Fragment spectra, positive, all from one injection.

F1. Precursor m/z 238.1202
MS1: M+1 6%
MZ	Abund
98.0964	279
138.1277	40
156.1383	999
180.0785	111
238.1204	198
Formula only (level 4): ion C9H21NO4P+; adduct uncertain. It comes off at 4.2 min. CE 30.
Peak formulas, by exact mass: 238.1204 precursor | 180.0785 C6H15NO3P+ | 156.1383 C9H18NO+ | 98.0964 C6H12N+

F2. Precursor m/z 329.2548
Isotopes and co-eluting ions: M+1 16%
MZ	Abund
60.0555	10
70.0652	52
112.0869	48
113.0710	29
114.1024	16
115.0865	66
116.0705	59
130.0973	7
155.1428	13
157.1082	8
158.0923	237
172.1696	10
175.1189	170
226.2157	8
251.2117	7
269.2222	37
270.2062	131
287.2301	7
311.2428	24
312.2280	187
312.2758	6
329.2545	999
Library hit: C10:0 N-Acyl Arginine; C16H32N4O3; [M+H]+; CCCCCCCCCC(=O)NC(CCCN=C(N)N)C(=O)O. It comes off at 4.2 min. CE 30.
Peak formulas, by exact mass: 329.2545 precursor | 312.2280 C16H30N3O3+ | 270.2062 C15H28NO3+ from *CCCC(NC(=O)CCCCCCCCC)C(=O)O | 269.2222 C15H29N2O2+ | 251.2117 C15H27N2O+ | 226.2157 C14H28NO+ | 175.1189 C6H15N4O2+ from *NC(CCCN=C(N)N)C(=O)O | 172.1696 C10H22NO+ from *NC(=O)CCCCCCCCC | 158.0923 C6H12N3O2+ from *C(CCCN=C(N)N)C(=O)O | 157.1082 C6H13N4O+ | 155.1428 C10H19O+ from *C(=O)CCCCCCCCC | 130.0973 C5H12N3O+ | 116.0705 C5H10NO2+ | 115.0865 C5H11N2O+ | 114.1024 C5H12N3+ | 113.0710 C5H9N2O+ | 112.0869 C5H10N3+ | 70.0652 C4H8N+

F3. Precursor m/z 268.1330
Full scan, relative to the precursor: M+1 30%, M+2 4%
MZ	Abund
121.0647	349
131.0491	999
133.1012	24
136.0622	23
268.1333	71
The ion is C17H18NO2+. Class: Cinnamic acids and derivatives. (p = 1.00). It comes off at 4.5 min. CE 30.
Peak formulas, by exact mass: 268.1333 precursor | 131.0491 C9H7O+ | 121.0647 C8H9O+

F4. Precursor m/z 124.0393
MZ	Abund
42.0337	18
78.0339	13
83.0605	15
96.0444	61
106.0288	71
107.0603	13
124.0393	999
Ion C6H6NO2+, likely [M+H]+ of C6H5NO2; structure open. (p = 0.95). It comes off at 4.3 min. CE 30.
Possible structures for C6H5NO2 [M+H]+ (probability): 0.49 Picolinic acid, O=C(O)c1ccccn1 | 0.06 2-hydroxy-4-iminocyclohexa-2,5-dien-1-one, N=C1C=CC(=O)C(O)=C1 | 0.04 nicotinic acid, O=C(O)c1cccnc1 | 0.41 none of these
Peak formulas, by exact mass: 124.0393 precursor | 106.0288 C6H4NO+ | 96.0444 C5H6NO+ | 78.0339 C5H4N+ | 42.0337 C2H4N+

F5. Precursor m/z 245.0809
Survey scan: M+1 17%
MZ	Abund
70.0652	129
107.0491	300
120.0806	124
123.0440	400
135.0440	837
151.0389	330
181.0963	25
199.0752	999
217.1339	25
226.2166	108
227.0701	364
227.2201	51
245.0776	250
C14H13O4+ fits the precursor and fragments; [M+H]+ of C14H12O4. Structure not assigned. It comes off at 4.4 min. CE 30.
Peak formulas, by exact mass: 227.0701 C14H11O3+ | 199.0752 C13H11O2+ | 151.0389 C8H7O3+ | 135.0440 C8H7O2+ | 123.0440 C7H7O2+ | 107.0491 C7H7O+

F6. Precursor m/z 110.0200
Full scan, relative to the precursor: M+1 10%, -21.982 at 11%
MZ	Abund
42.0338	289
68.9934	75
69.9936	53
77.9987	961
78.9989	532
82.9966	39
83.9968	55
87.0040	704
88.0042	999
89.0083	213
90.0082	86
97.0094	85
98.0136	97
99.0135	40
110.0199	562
Unknown. It comes off at 4.3 min. CE 30.

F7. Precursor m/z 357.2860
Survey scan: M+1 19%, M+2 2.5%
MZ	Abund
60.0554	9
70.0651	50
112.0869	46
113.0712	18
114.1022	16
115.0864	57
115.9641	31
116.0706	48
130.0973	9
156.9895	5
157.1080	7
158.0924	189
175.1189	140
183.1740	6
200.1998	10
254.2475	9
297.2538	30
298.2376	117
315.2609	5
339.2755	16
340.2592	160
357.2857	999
[M+H]+ of Arg-C12:0 (C18H36N4O3); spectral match. C(CCCCCCCC)CCC(=O)NC(CCCNC(=N)N)C(=O)O Branching and double-bond position are not determined by this spectrum. It comes off at 4.5 min. CE 30.
Peak formulas, by exact mass: 357.2857 precursor | 340.2592 C18H34N3O3+ | 339.2755 C18H35N4O2+ | 298.2376 C17H32NO3+ | 297.2538 C17H33N2O2+ | 254.2475 C16H32NO+ | 183.1740 C12H23O+ | 175.1189 C6H15N4O2+ | 158.0924 C6H12N3O2+ | 157.1080 C6H13N4O+ | 130.0973 C5H12N3O+ | 116.0706 C5H10NO2+ | 115.0864 C5H11N2O+ | 114.1022 C5H12N3+ | 113.0712 C5H9N2O+ | 112.0869 C5H10N3+ | 70.0651 C4H8N+

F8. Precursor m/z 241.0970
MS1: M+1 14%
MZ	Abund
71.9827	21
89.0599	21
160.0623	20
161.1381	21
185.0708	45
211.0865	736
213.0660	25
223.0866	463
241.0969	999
Ion C14H13N2O2+, likely [M+H]+ of C14H12N2O2; structure open. (p = 1.00). It comes off at 4.4 min. CE 30.
Possible structures for C14H12N2O2 [M+H]+ (probability): 0.21 3-hydroxy-1-(9H-pyrido[3,4-b]indol-1-yl)propan-1-one, O=C(CCO)c1nccc2c1[nH]c1ccccc12 (in silico) | 0.79 none of these
Peak formulas, by exact mass: 241.0969 precursor | 223.0866 C14H11N2O+ | 211.0865 C13H11N2O+ | 185.0708 C11H9N2O+

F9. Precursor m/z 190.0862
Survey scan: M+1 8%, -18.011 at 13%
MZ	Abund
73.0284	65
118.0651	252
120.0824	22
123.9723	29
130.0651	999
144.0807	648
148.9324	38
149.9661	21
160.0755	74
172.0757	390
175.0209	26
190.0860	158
Ion C11H12NO2+, likely [M+H]+ of C11H11NO2; structure open. (p = 0.91). It comes off at 4.4 min. CE 30.
Possible structures for C11H11NO2 [M+H]+ (probability): 0.25 2-hydroxy-3-(1H-indol-3-yl)propanal, O=CC(O)Cc1c[nH]c2ccccc12 | 0.05 2-hydroxy-3-(1H-indol-2-yl)propanal, O=CC(O)Cc1cc2ccccc2[nH]1 | 0.70 none of these
Peak formulas, by exact mass: 190.0860 precursor | 172.0757 C11H10NO+ | 160.0755 C10H10NO+ | 144.0807 C10H10N+ | 130.0651 C9H8N+ | 118.0651 C8H8N+ | 73.0284 C3H5O2+

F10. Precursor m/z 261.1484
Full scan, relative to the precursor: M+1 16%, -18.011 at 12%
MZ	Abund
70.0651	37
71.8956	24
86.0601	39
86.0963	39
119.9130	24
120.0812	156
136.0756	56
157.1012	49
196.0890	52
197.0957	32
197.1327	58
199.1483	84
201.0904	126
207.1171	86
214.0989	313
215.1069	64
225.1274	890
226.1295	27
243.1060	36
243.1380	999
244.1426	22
Level 4: C16H21O3+. It comes off at 4.5 min. CE 30.
Peak formulas, by exact mass: 243.1380 C16H19O2+ | 225.1274 C16H17O+ | 215.1069 C14H15O2+ | 214.0989 C14H14O2+• | 207.1171 C16H15+ | 201.0904 C13H13O2+ | 199.1483 C15H19+ | 197.1327 C15H17+ | 157.1012 C12H13+

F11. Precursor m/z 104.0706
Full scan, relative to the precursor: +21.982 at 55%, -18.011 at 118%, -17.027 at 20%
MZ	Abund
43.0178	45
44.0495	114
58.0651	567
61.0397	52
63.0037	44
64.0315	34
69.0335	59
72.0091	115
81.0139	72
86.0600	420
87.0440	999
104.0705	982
Ion C4H10NO2+, likely [M+H]+ of C4H9NO2; structure open. (p = 0.99). It comes off at 4.2 min. CE 30.
Possible structures for C4H9NO2 [M+H]+ (probability): 0.19 gamma-Aminobutyric acid, NCCCC(=O)O | 0.81 none of these
Peak formulas, by exact mass: 104.0705 precursor | 87.0440 C4H7O2+ | 86.0600 C4H8NO+ | 69.0335 C4H5O+ | 58.0651 C3H8N+ | 44.0495 C2H6N+ | 43.0178 C2H3O+

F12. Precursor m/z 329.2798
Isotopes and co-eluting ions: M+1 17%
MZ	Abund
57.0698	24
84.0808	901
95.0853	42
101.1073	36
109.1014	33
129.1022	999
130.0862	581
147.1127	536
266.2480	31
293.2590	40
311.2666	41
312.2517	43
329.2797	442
Neutral formula C18H36N2O3 ([M+H]+); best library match Lys-C12:0, SMILES CCCCCCCCCCCC(=O)NC(CCCCN)C(=O)O. Chain isomers are possible. It comes off at 4.5 min. CE 30.
Peak formulas, by exact mass: 329.2797 precursor | 293.2590 C18H33N2O+ | 266.2480 C17H32NO+ | 147.1127 C6H15N2O2+ | 130.0862 C6H12NO2+ | 129.1022 C6H13N2O+ | 109.1014 C8H13+ | 101.1073 C5H13N2+ | 95.0853 C7H11+ | 84.0808 C5H10N+ | 57.0698 C4H9+

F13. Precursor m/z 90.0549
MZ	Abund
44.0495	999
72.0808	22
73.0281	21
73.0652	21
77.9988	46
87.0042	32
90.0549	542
Ion C3H8NO2+, likely [M+H]+ of C3H7NO2; structure open. Class: Carboxylic acids and derivatives. (p = 0.98). It comes off at 4.4 min. CE 30.
Possible structures for C3H7NO2 [M+H]+ (probability): 0.43 Alanine, CC(N)C(=O)O | 0.06 Sarcosine, CNCC(=O)O | 0.05 beta-Alanine, NCCC(=O)O | 0.46 none of these
Peak formulas, by exact mass: 90.0549 precursor | 44.0495 C2H6N+

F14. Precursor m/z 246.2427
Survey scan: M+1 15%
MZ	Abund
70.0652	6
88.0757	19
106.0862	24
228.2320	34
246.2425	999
The ion is C14H32NO2+. (p = 1.00). It comes off at 4.3 min. CE 30.
Peak formulas, by exact mass: 246.2425 precursor | 228.2320 C14H30NO+

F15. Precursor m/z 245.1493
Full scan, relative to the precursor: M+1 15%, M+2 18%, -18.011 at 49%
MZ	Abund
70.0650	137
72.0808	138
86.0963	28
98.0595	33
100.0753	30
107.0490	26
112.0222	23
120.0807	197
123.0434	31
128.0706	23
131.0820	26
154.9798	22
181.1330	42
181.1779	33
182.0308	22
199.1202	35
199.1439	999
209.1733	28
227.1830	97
Ion C11H21N2O4+, likely [M+H]+ of C11H20N2O4; structure open. (p = 0.94). It comes off at 4.5 min. CE 30.
Peak formulas, by exact mass: 199.1439 C10H19N2O2+ | 181.1330 C10H17N2O+ | 120.0807 C8H10N+ | 72.0808 C4H10N+ | 70.0650 C4H8N+

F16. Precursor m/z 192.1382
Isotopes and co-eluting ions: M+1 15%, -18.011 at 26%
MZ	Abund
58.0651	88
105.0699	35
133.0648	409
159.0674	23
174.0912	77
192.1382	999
The ion is C12H18NO+. (p = 0.91). It comes off at 4.4 min. CE 30.
Possible structures for C12H18NO [M]+ (probability): 0.30 (4-acetylphenyl)methyl-trimethylazanium, CC(=O)c1ccc(C[N+](C)(C)C)cc1 | 0.70 none of these
Peak formulas, by exact mass: 192.1382 precursor | 133.0648 C9H9O+ | 105.0699 C8H9+ | 58.0651 C3H8N+

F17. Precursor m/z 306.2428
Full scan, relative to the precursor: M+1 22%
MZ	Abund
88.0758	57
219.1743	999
The ion is C19H32NO2+. Class: Benzene and substituted derivatives. (p = 1.00). It comes off at 4.4 min. CE 30.
Peak formulas, by exact mass: 219.1743 C15H23O+ | 88.0758 C4H10NO+

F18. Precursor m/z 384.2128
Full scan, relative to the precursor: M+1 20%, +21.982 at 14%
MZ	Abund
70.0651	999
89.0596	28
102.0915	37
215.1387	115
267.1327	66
Ion C18H30N3O6+, likely [M+H]+ of C18H29N3O6; structure open. (p = 0.96). It comes off at 4.3 min. CE 30.
Peak formulas, by exact mass: 215.1387 C10H19N2O3+ | 70.0651 C4H8N+

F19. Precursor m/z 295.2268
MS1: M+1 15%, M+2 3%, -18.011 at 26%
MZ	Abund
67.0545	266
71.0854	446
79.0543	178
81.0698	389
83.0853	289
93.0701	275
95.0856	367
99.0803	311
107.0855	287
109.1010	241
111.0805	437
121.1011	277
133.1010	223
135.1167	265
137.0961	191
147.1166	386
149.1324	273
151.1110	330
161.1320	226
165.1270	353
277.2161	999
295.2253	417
The ion is C18H31O3+. (p = 1.00). It comes off at 4.5 min. CE 30.
Peak formulas, by exact mass: 295.2253 precursor | 277.2161 C18H29O2+ | 165.1270 C11H17O+ | 161.1320 C12H17+ | 151.1110 C10H15O+ | 149.1324 C11H17+ | 147.1166 C11H15+ | 137.0961 C9H13O+ | 135.1167 C10H15+ | 133.1010 C10H13+ | 121.1011 C9H13+ | 111.0805 C7H11O+ | 109.1010 C8H13+ | 107.0855 C8H11+ | 99.0803 C6H11O+ | 95.0856 C7H11+ | 93.0701 C7H9+ | 83.0853 C6H11+ | 81.0698 C6H9+ | 79.0543 C6H7+ | 71.0854 C5H11+ | 67.0545 C5H7+

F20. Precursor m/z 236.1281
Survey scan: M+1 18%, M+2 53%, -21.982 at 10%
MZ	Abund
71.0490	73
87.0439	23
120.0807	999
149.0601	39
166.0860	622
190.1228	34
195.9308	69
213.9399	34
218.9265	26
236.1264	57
Putatively Phe-C4:0 (C13H17NO3, [M+H]+): CCCC(=O)NC(Cc1ccccc1)C(=O)O Isomers are not excluded. It comes off at 4.3 min. CE 30.
Peak formulas, by exact mass: 236.1264 precursor | 190.1228 C12H16NO+ | 166.0860 C9H12NO2+ from *NC(Cc1ccccc1)C(=O)O | 149.0601 C9H9O2+ from *C(Cc1ccccc1)C(=O)O | 120.0807 C8H10N+ phenylalanine immonium | 71.0490 C4H7O+ from *C(=O)CCC

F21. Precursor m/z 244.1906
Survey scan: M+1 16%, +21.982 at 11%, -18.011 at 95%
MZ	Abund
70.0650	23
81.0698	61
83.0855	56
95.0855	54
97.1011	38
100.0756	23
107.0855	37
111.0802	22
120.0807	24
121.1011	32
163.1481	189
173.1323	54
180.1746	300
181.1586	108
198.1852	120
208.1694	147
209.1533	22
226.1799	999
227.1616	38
Ion C13H26NO3+, likely [M+H]+ of C13H25NO3; structure open. Class: Fatty Acyls. (p = 0.99). It comes off at 4.4 min. CE 30.
Possible structures for C13H25NO3 [M+H]+ (probability): 0.21 13-amino-13-oxotridecanoic acid, NC(=O)CCCCCCCCCCCC(=O)O (in silico) | 0.79 none of these
Peak formulas, by exact mass: 226.1799 C13H24NO2+ | 208.1694 C13H22NO+ | 198.1852 C12H24NO+ | 181.1586 C12H21O+ | 180.1746 C12H22N+ | 173.1323 C13H17+ | 163.1481 C12H19+ | 95.0855 C7H11+ | 83.0855 C6H11+ | 81.0698 C6H9+

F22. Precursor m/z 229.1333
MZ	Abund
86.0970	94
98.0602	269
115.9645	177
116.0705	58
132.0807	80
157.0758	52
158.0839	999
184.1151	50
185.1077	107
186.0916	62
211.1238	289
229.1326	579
Ion C14H17N2O+, likely [M+H]+ of C14H16N2O; structure open. (p = 0.72). It comes off at 4.5 min. CE 30.
Peak formulas, by exact mass: 229.1326 precursor | 211.1238 C14H15N2+ | 186.0916 C12H12NO+ | 185.1077 C12H13N2+ | 158.0839 C10H10N2+• | 157.0758 C10H9N2+ | 132.0807 C9H10N+ | 98.0602 C5H8NO+ | 86.0970 C5H12N+

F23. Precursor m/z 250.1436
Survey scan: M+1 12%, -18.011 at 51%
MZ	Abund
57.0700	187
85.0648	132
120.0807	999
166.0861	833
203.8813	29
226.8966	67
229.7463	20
The ion is C14H20NO3+. (p = 1.00). It comes off at 4.5 min. CE 30.
Peak formulas, by exact mass: 166.0861 C9H12NO2+ | 120.0807 C8H10N+ | 85.0648 C5H9O+ | 57.0700 C4H9+

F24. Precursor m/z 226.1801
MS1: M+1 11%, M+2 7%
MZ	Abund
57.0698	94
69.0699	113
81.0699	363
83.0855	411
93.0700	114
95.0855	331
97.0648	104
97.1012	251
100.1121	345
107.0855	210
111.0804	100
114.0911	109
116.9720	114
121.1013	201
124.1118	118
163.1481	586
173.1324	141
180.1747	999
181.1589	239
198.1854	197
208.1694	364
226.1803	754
The ion is C13H24NO2+. (p = 0.99). It comes off at 4.4 min. CE 30.
Peak formulas, by exact mass: 226.1803 precursor | 208.1694 C13H22NO+ | 198.1854 C12H24NO+ | 181.1589 C12H21O+ | 180.1747 C12H22N+ | 173.1324 C13H17+ | 163.1481 C12H19+ | 124.1118 C8H14N+ | 121.1013 C9H13+ | 114.0911 C6H12NO+ | 111.0804 C7H11O+ | 107.0855 C8H11+ | 100.1121 C6H14N+ | 97.1012 C7H13+ | 97.0648 C6H9O+ | 95.0855 C7H11+ | 93.0700 C7H9+ | 83.0855 C6H11+ | 81.0699 C6H9+ | 69.0699 C5H9+ | 57.0698 C4H9+

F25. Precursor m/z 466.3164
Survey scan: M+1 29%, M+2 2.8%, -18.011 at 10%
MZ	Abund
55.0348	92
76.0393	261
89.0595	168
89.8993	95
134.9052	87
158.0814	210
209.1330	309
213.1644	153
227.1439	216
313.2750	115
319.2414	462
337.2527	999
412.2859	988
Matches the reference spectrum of glycocholic acid. Formula C26H43NO6, ion [M+H]+, structure CC(CCC(O)=NCC(=O)O)C1CCC2C3C(O)CC4CC(O)CCC4(C)C3CC(O)C12C. It comes off at 4.5 min. CE 30.
Peak formulas, by exact mass: 337.2527 C24H33O+ | 319.2414 C24H31+ | 227.1439 C16H19O+ | 213.1644 C16H21+ | 209.1330 C16H17+ | 158.0814 C7H12NO3+ from *C(C)CCC(O)=NCC(=O)O | 76.0393 C2H6NO2+

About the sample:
Organism or sample type: Lacticaseibacillus casei
Mass spectrometer: Thermo Orbitrap Exploris 120
Sample: dose: 1.5 mM; method: positive ion mode, reversed phase; medium: MRS; time: 2 hours; treatment: hydrogen peroxide oxidative stress; genotype: evolved strain; material: bacterial cells
Dataset: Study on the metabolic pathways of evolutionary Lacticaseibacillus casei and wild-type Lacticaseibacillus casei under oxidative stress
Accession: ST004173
